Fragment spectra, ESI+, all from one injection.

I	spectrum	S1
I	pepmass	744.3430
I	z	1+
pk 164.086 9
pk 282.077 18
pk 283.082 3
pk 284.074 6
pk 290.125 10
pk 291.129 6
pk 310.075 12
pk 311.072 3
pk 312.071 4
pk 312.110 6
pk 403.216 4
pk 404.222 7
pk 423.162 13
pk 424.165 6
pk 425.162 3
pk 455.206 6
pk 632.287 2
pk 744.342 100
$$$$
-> C38H44F2N9O5+ fits the precursor and fragments; [M+H]+ of C38H43F2N9O5. Structure not assigned. Elutes at 66 s.
Assigned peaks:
- 164.086 C10H11FN+
- 291.129 C19H16FN2+
- 310.075 C12H10F2N5O3+
- 744.342 C38H44F2N9O5+ precursor

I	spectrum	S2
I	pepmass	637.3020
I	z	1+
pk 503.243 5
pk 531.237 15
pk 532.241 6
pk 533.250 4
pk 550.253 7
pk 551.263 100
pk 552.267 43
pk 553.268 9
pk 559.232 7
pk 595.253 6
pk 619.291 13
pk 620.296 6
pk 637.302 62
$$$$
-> C36H44F2N2O4P+ fits the precursor and fragments; [M+H]+ of C36H43F2N2O4P. Structure not assigned. Elutes at 310 s.
Assigned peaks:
- 595.253 C33H38F2N2O4P+ loss of C3H6
- 619.291 C36H42F2N2O3P+ loss of H2O
- 637.302 C36H44F2N2O4P+ precursor

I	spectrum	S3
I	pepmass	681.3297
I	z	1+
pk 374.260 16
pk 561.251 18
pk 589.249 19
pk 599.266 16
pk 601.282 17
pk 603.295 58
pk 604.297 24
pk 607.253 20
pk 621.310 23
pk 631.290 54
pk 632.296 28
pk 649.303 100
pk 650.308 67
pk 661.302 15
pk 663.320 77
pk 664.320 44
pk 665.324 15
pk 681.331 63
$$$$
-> C39H45N4O7+; most likely C39H44N4O7 as [M+H]+. No structure assigned. Class: Tetrapyrroles and derivatives. Confidence 0.93. Elutes at 336 s.
Assigned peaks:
- 561.251 C34H33N4O4+ loss of C5H12O3
- 599.266 C37H35N4O4+ loss of C2H10O3
- 601.282 C37H37N4O4+ loss of C2H8O3
- 603.295 C37H39N4O4+ loss of C2H6O3
- 607.253 C35H35N4O6+ loss of C4H10O
- 631.290 C38H39N4O5+ loss of CH6O2
- 649.303 C38H41N4O6+ loss of CH4O
- 650.308 C38H42N4O6+•
- 663.320 C39H43N4O6+ loss of H2O
- 681.331 C39H45N4O7+ precursor

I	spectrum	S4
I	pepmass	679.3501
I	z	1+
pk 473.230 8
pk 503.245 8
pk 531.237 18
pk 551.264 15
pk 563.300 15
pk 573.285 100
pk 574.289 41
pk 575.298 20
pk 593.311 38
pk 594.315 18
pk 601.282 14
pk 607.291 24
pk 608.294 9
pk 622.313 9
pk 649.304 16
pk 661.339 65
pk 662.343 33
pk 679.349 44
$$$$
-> Formula only (level 4): C38H45F3N4O4, [M+H]+. Elutes at 372 s.
Assigned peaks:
- 531.237 C31H30F3N4O+ loss of C7H16O3
- 551.264 C31H34F3N4O2+ loss of C7H12O2
- 601.282 C37H38F3NO3+•
- 622.313 C37H43F3NO4+ loss of CH3N3
- 661.339 C38H44F3N4O3+ loss of H2O
- 662.343 C38H45F3N4O3+•
- 679.349 C38H46F3N4O4+ precursor

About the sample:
Organism or sample type: Moorena bouillonii
MS platform: impact HD
Extract: dichloromethane-methanol (2:1)
Setting: Lakshadweep Islands
Shrimp association: shrimp
Latitude and longitude as deposited: 10.57 N, 72.63 E
Material: cyanobacterial biomass
Title: Moorena bouillonii extracts
Repository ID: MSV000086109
